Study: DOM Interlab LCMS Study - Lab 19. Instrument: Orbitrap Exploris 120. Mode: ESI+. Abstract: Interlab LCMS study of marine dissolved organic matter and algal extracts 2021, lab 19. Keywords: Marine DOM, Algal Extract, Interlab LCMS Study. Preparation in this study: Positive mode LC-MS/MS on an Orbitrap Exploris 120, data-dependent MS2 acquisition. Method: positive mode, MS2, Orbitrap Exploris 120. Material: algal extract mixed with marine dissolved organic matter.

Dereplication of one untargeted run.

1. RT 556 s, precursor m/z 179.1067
strong (>30%): 137.096 [C9H13O+] 179.107 [precursor]
medium (5-30%): 43.018 [C2H3O+] 95.086 [C7H11+] 119.085 [C9H11+] 121.101 133.101 [C10H13+] 151.112 [C10H15O+] 161.096 [C11H13O+] 161.133
Result: The ion is C11H15O2+. Class: Organooxygen compounds. Confidence 1.00.

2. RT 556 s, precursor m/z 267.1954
strong (>30%): 81.070 [C6H9+] 95.086 [C7H11+] 109.065 [C7H9O+] 109.101 [C8H13+] 121.101 123.080 133.101 [C10H13+] 169.086 [C9H13O3+] 235.169 [C15H23O2+] 267.195 [precursor]
Result: The ion is C16H27O3+. Confidence 1.00.

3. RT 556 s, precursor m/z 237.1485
strong (>30%): 167.143 [C11H19O+]
medium (5-30%): 83.049 [C5H7O+] 93.070 [C7H9+] 95.086 [C7H11+] 97.065 [C6H9O+] 107.085 [C8H11+] 113.060 [C6H9O2+] 125.060 [C7H9O2+] 149.132 [C11H17+] 237.148 [precursor]
Result: The ion is C14H21O3+. Possibly formed in the source. Confidence 1.00.

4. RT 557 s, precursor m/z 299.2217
strong (>30%): 81.070 [C6H9+] 83.086 [C6H11+] 95.085 [C7H11+] 107.085 [C8H11+] 109.101 [C8H13+] 123.080 137.096 [C9H13O+] 202.078 235.169 [C15H23O2+] 243.102
Result: Ion C17H31O4+, likely [M+H]+ of C17H30O4; structure open. Confidence 0.94.

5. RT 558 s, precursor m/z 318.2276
strong (>30%): 237.148 [C14H21O3+] 255.159 [C14H23O4+]
medium (5-30%): 113.060 [C6H9O2+] 167.143 [C11H19O+] 201.127 [C14H17O+] 202.078 209.154 [C13H21O2+] 219.138 [C14H19O2+] 269.175 [C15H25O4+]
weak (<5%): 97.065 [C6H9O+]
Result: Ion C16H32NO5+, likely [M+NH4]+ of C16H28O5; structure open. Confidence 0.96.
Ranked candidates for C16H28O5 [M+NH4]+: dimethyl 3-oxotetradecanedioate, COC(=O)CCCCCCCCCCC(=O)CC(=O)OC, p=0.33; something else, p=0.67

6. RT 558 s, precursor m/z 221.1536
strong (>30%): 119.085 [C9H11+] 193.159 [C13H21O+] 221.154 [precursor]
medium (5-30%): 95.085 [C7H11+] 123.080 133.101 [C10H13+] 147.117 [C11H15+] 161.132 [C12H17+] 163.112 [C11H15O+] 175.148 [C13H19+]
Result: The ion is C14H21O2+. Confidence 1.00.

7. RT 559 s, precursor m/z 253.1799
strong (>30%): 57.070 [C4H9+] 85.065 [C5H9O+] 95.085 [C7H11+] 109.101 [C8H13+] 123.080 175.148 [C13H19+] 221.154 [C14H21O2+] 225.185 [C14H25O2+] 235.169 [C15H23O2+] 253.180 [precursor]
Result: The ion is C15H25O3+. Confidence 1.00.

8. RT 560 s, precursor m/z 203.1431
strong (>30%): 203.143 [precursor]
medium (5-30%): 81.070 [C6H9+] 83.049 [C5H7O+] 121.101 147.080 [C10H11O+] 161.096 [C11H13O+] 185.132 [C14H17+]
weak (<5%): 119.085 [C9H11+] 133.101 [C10H13+] 175.112 [C12H15O+]
Result: The ion is C14H19O+. Confidence 1.00.

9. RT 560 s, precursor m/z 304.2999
strong (>30%): 91.054 [C7H7+] 304.300 [precursor]
medium (5-30%): 58.065 [C3H8N+] 212.237 [C14H30N+]
weak (<5%): 202.078
Result: [M]+ of C21H38N: Benzododecinium, CCCCCCCCCCCC[N+](C)(C)Cc1ccccc1, or an isomer much like it. Class: Benzene and substituted derivatives. Confidence 0.97.
Ranked candidates for C21H38N [M]+: Benzododecinium, CCCCCCCCCCCC[N+](C)(C)Cc1ccccc1, p=0.97; something else, p=0.03

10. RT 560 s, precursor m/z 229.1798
strong (>30%): 69.070 [C5H9+] 81.070 [C6H9+] 83.086 [C6H11+] 95.085 [C7H11+] 109.101 [C8H13+] 130.159 151.148 [C11H19+] 215.164 [C12H23O3+]
medium (5-30%): 121.101 161.132 [C12H17+]
Result: Ion C13H25O3+, likely [M+H]+ of C13H24O3; structure open. Confidence 0.92.

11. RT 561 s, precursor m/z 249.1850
strong (>30%): 213.164 [C16H21+] 249.185 [precursor]
medium (5-30%): 133.101 [C10H13+] 147.117 [C11H15+] 163.148 [C12H19+] 173.132 [C13H17+] 189.164 [C14H21+] 202.078 203.179 [C15H23+] 231.174 [C16H23O+]
Result: The ion is C16H25O2+. Confidence 1.00.

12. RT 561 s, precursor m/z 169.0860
strong (>30%): 81.070 [C6H9+] 109.065 [C7H9O+] 123.080
medium (5-30%): 43.018 [C2H3O+] 95.086 [C7H11+] 109.101 111.044 [C6H7O2+] 123.117 127.075 [C7H11O2+] 169.086 [precursor]
Result: The ion is C9H13O3+. Confidence 1.00.

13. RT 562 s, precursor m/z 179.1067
strong (>30%): 137.096 [C9H13O+] 179.107 [precursor]
medium (5-30%): 43.018 [C2H3O+] 95.086 [C7H11+] 109.101 [C8H13+] 119.086 [C9H11+] 121.101 133.101 [C10H13+] 161.096 [C11H13O+] 161.132
Result: The ion is C11H15O2+. Class: Organooxygen compounds. Confidence 1.00.

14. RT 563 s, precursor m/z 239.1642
strong (>30%): 81.070 [C6H9+] 83.086 [C6H11+] 93.070 [C7H9+] 95.085 [C7H11+] 109.101 [C8H13+] 119.085 [C9H11+] 123.080 133.101 [C10H13+] 137.096 [C9H13O+] 175.148 [C13H19+]
Result: The ion is C14H23O3+. Confidence 1.00.

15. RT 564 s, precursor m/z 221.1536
strong (>30%): 93.070 [C7H9+] 119.085 [C9H11+] 175.148 [C13H19+] 193.159 [C13H21O+] 203.143 [C14H19O+] 221.154 [precursor]
medium (5-30%): 121.101 123.080 133.101 [C10H13+] 202.078
Result: The ion is C14H21O2+. Confidence 1.00.

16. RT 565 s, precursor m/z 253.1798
strong (>30%): 95.085 [C7H11+] 109.101 [C8H13+] 119.085 [C9H11+] 123.080 137.096 [C9H13O+] 175.148 [C13H19+] 193.159 [C13H21O+] 221.154 [C14H21O2+] 235.169 [C15H23O2+] 253.180 [precursor]
Result: The ion is C15H25O3+. Confidence 1.00.

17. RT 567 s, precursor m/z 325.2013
strong (>30%): 57.070 [C4H9+] 149.096 [C10H13O+] 202.078 229.159 [C16H21O+] 247.169 [C16H23O2+] 275.164 [C17H23O3+] 279.195 [C17H27O3+]
medium (5-30%): 191.107 [C12H15O2+] 201.164 [C15H21+] 257.154 [C17H21O2+]
Result: The ion is C18H29O5+. Confidence 1.00.

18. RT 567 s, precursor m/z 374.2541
strong (>30%): 265.180 [C16H25O3+] 275.164 [C17H23O3+] 307.190 [C18H27O4+]
medium (5-30%): 95.086 [C7H11+] 123.080 202.078 233.154 247.169 [C16H23O2+] 251.164 293.175 [C17H25O4+]
Result: Ion C19H36NO6+, likely [M+NH4]+ of C19H32O6; structure open. Confidence 0.97.

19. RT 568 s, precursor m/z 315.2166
strong (>30%): 81.070 [C6H9+] 95.085 [C7H11+] 121.101 187.148 [C14H19+] 205.159 [C14H21O+] 237.185 [C15H25O2+]
medium (5-30%): 67.054 [C5H7+] 109.101 [C8H13+] 189.164 [C14H21+] 202.078
Result: Ion C17H31O5+, likely [M+H]+ of C17H30O5; structure open. Confidence 0.99.

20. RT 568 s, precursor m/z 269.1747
strong (>30%): 111.044 [C6H7O2+] 181.159 [C12H21O+] 209.154 [C13H21O2+] 237.148 [C14H21O3+] 255.159 [C14H23O4+]
medium (5-30%): 81.070 [C6H9+] 95.085 [C7H11+] 121.101 163.148 [C12H19+] 202.078
Result: The ion is C15H25O4+. Confidence 1.00.

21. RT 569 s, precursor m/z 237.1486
strong (>30%): 81.070 [C6H9+] 83.049 [C5H7O+] 95.085 [C7H11+] 111.044 [C6H7O2+] 181.159 [C12H21O+]
medium (5-30%): 93.070 [C7H9+] 107.085 [C8H11+] 121.101 163.148 [C12H19+] 202.078
Result: The ion is C14H21O3+. Confidence 1.00.

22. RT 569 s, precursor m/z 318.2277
strong (>30%): 237.148 [C14H21O3+] 255.159 [C14H23O4+]
medium (5-30%): 111.044 [C6H7O2+] 181.159 [C12H21O+] 202.078 209.154 [C13H21O2+] 269.175 [C15H25O4+]
weak (<5%): 95.085 163.148 [C12H19+] 219.138
Result: Ion C16H32NO5+, likely [M+NH4]+ of C16H28O5; structure open. Confidence 0.98.

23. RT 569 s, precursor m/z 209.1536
strong (>30%): 95.086 [C7H11+] 107.085 [C8H11+] 121.101 135.117 [C10H15+] 149.096 [C10H13O+] 209.154 [precursor]
medium (5-30%): 81.070 [C6H9+] 93.070 [C7H9+] 149.132 [C11H17+] 163.112 [C11H15O+]
Result: The ion is C13H21O2+. Confidence 1.00.

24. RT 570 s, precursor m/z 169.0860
strong (>30%): 81.070 [C6H9+] 109.065 [C7H9O+] 123.080
medium (5-30%): 43.018 [C2H3O+] 95.086 [C7H11+] 109.101 111.044 [C6H7O2+] 123.117 127.075 [C7H11O2+] 169.086 [precursor]
Result: The ion is C9H13O3+. Confidence 1.00.

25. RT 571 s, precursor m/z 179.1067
strong (>30%): 95.085 [C7H11+] 137.096 [C9H13O+] 179.107 [precursor]
medium (5-30%): 81.070 [C6H9+] 109.101 [C8H13+] 119.085 [C9H11+] 121.101 133.101 [C10H13+] 161.096 [C11H13O+] 161.132
Result: The ion is C11H15O2+. Class: Organooxygen compounds. Confidence 1.00.

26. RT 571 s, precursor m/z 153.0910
strong (>30%): 93.070 [C7H9+] 111.080 [C7H11O+] 153.091 [precursor]
medium (5-30%): 43.018 [C2H3O+] 95.049 [C6H7O+] 107.085 [C8H11+] 109.101 [C8H13+] 125.096 [C8H13O+] 135.080 [C9H11O+] 135.117
Result: The ion is C9H13O2+. Confidence 0.99.

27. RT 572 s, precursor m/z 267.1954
strong (>30%): 95.085 [C7H11+] 109.101 [C8H13+] 235.169 [C15H23O2+] 239.201 [C15H27O2+] 267.195 [precursor]
medium (5-30%): 81.070 [C6H9+] 85.065 [C5H9O+] 107.085 [C8H11+] 121.101 123.080
Result: The ion is C16H27O3+. Confidence 1.00.

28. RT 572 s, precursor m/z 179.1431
strong (>30%): 95.049 [C6H7O+] 95.085 [C7H11+] 121.101 137.096 [C9H13O+] 179.143 [precursor]
medium (5-30%): 43.018 [C2H3O+] 109.101 [C8H13+] 119.085 [C9H11+] 161.096 161.132 [C12H17+]
Result: The ion is C12H19O+. Confidence 1.00.

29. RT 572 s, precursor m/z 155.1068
strong (>30%): 43.018 [C2H3O+] 95.085 [C7H11+] 97.065 [C6H9O+] 109.065 [C7H9O+] 109.101 [C8H13+] 113.964 137.096 [C9H13O+] 155.107 [precursor]
medium (5-30%): 67.054 [C5H7+] 81.070 [C6H9+]
Result: The ion is C9H15O2+. Confidence 1.00.

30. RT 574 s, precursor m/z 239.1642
strong (>30%): 95.086 [C7H11+] 109.101 [C8H13+] 111.044 [C6H7O2+] 113.060 [C6H9O2+] 121.101 123.080 179.143 [C12H19O+] 211.169 [C13H23O2+] 239.164 [precursor]
medium (5-30%): 81.070 [C6H9+]
Result: The ion is C14H23O3+. Confidence 1.00.

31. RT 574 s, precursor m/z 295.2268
strong (>30%): 109.101 [C8H13+] 149.132 [C11H17+] 295.227 [precursor]
medium (5-30%): 69.070 [C5H9+] 83.086 [C6H11+] 95.085 [C7H11+] 107.085 [C8H11+] 121.101 137.096 [C9H13O+] 277.216 [C18H29O2+]
Result: The ion is C18H31O3+. Confidence 0.99.

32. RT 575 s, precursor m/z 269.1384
strong (>30%): 57.070 [C4H9+] 181.086 [C10H13O3+] 209.117 [C12H17O3+] 213.112 [C11H17O4+]
medium (5-30%): 95.086 [C7H11+] 109.101 [C8H13+] 125.023 [C6H5O3+] 153.091 [C9H13O2+] 157.050 [C7H9O4+] 237.112 [C13H17O4+]
Result: Ion C14H21O5+, likely [M+H]+ of C14H20O5; structure open. Confidence 0.92.

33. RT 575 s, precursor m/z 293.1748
strong (>30%): 95.086 [C7H11+] 107.085 [C8H11+] 109.101 [C8H13+] 121.101 123.080 123.117 [C9H15+] 202.078 237.112 [C13H17O4+] 275.201 293.174 [precursor]
Result: The ion is C17H25O4+. Confidence 1.00.

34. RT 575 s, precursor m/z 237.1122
strong (>30%): 95.085 [C7H11+] 107.085 [C8H11+] 109.101 [C8H13+] 121.101 123.080 137.096 [C9H13O+] 159.117 [C12H15+] 163.148 179.107 [C11H15O2+] 202.078
Result: The ion is C13H17O4+. Confidence 0.99.

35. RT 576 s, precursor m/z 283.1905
strong (>30%): 71.086 [C5H11+] 95.085 [C7H11+] 109.101 [C8H13+] 123.117 [C9H15+] 163.148 [C12H19+] 165.164 [C12H21+] 181.086 [C10H13O3+] 202.078 209.154 [C13H21O2+] 283.190 [precursor]
Result: Best ion formula, uncertain: C16H27O4+. Confidence 0.89.

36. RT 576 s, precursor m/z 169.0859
strong (>30%): 81.070 [C6H9+] 109.065 [C7H9O+] 123.080
medium (5-30%): 43.018 [C2H3O+] 95.085 [C7H11+] 109.101 111.044 [C6H7O2+] 123.117 127.075 [C7H11O2+] 169.086 [precursor]
Result: The ion is C9H13O3+. Confidence 1.00.

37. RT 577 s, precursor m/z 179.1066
strong (>30%): 95.085 [C7H11+] 137.096 [C9H13O+] 179.107 [precursor]
medium (5-30%): 81.070 [C6H9+] 109.101 [C8H13+] 119.085 [C9H11+] 121.101 133.101 [C10H13+] 161.096 [C11H13O+] 161.132
Result: The ion is C11H15O2+. Class: Organooxygen compounds. Confidence 1.00. May be an in-source fragment of 34.

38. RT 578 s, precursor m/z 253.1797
strong (>30%): 81.070 [C6H9+] 95.086 [C7H11+] 109.101 [C8H13+] 119.085 [C9H11+] 123.080 133.101 [C10H13+] 175.148 [C13H19+] 221.154 [C14H21O2+] 235.169 [C15H23O2+] 253.180 [precursor]
Result: The ion is C15H25O3+. Confidence 1.00.
